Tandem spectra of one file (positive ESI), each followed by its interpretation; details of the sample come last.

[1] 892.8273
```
- 95.085: 20% = C7H11+
- 97.101: 12% = C7H13+
- 109.101: 14% = C8H13+
- 111.116: 7% = C8H15+
- 121.101: 6% = C9H13+
- 123.117: 9% = C9H15+
- 135.117: 7% = C10H15+
- 137.132: 5% = C10H17+
- 247.241: 5% = C18H31+
- 265.252: 15% = C18H33O+
- 267.268: 6% = C18H35O+
- 565.518: 5% = C36H69O4+
- 577.518: 17% = C37H69O4+
- 579.534: 10% = C37H71O4+
- 591.533: 100% = C38H71O4+
- 593.549: 96% = C38H73O4+
- 605.549: 80% = C39H73O4+
- 619.564: 32% = C40H75O4+
```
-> [M+NH4]+ of TG 53:1, C56H106O6 (rule-based lipid annotation). Eluted at 28.5 min.

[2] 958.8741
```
- 95.085: 29% = C7H11+
- 97.101: 13% = C7H13+
- 109.101: 21% = C8H13+
- 111.117: 8% = C8H15+
- 121.101: 12% = C9H13+
- 123.117: 14% = C9H15+
- 135.117: 13% = C10H15+
- 263.236: 14% = C18H31O+
- 265.252: 17% = C18H33O+
- 575.503: 15% = C37H67O4+
- 601.518: 71% = C39H69O4+
- 602.521: 19%
- 603.534: 20% = C39H71O4+
- 659.597: 100% = C43H79O4+
- 660.600: 31%
- 661.612: 89% = C43H81O4+
- 662.615: 26%
- 685.612: 15% = C45H81O4+
```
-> triacylglycerol; TG 58:3; C61H112O6; [M+NH4]+. Eluted at 28.8 min.

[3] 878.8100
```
- 95.085: 8% = C7H11+
- 109.101: 5% = C8H13+
- 239.236: 6% = C16H31O+
- 265.252: 11% = C18H33O+
- 577.517: 77% = C37H69O4+
- 578.521: 43%
- 579.529: 100%
- 603.534: 6%
- 604.536: 25%
- 605.545: 90% = C39H73O4+
```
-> triacylglycerol; TG 52:1; C55H104O6; [M+NH4]+. Sum composition; the individual chains are not resolved. Eluted at 29.2 min.

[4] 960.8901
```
- 577.484: 13% = C36H65O5+
- 603.521: 49% = C38H69NO4+•
- 605.479: 6%
- 659.622: 7%
- 661.578: 100% = C42H77O5+
- 687.591: 15%
- 925.718: 6%
- 943.743: 27%
```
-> Composition C61H118NO6+; not identified further. Eluted at 29.2 min.

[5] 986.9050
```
- 601.518: 100% = C39H69O4+
- 603.520: 12%
- 685.598: 5%
- 687.633: 89%
- 689.603: 76% = C44H81O5+
- 713.644: 5% = C47H85O4+
- 951.865: 6%
- 969.858: 49%
```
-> Composition C63H120NO6+; not identified further. Eluted at 29.3 min.

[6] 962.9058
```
- 95.085: 21% = C7H11+
- 97.101: 11% = C7H13+
- 109.101: 16% = C8H13+
- 111.117: 8% = C8H15+
- 121.101: 7% = C9H13+
- 123.117: 9% = C9H15+
- 135.117: 7% = C10H15+
- 137.132: 5% = C10H17+
- 239.236: 7% = C16H31O+
- 247.242: 5% = C18H31+
- 265.252: 16% = C18H33O+
- 577.518: 74% = C37H69O4+
- 605.549: 40% = C39H73O4+
- 661.611: 37% = C43H81O4+
- 663.627: 100% = C43H83O4+
- 689.643: 70% = C45H85O4+
```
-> Level 3: TG 58:1 | C61H116O6 | [M+NH4]+. Eluted at 29.8 min.

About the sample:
Acquired on: LTQ Velos ETD
Method: LC-MS/MS lipidomics, positive mode
Run type: pooled QC
Title: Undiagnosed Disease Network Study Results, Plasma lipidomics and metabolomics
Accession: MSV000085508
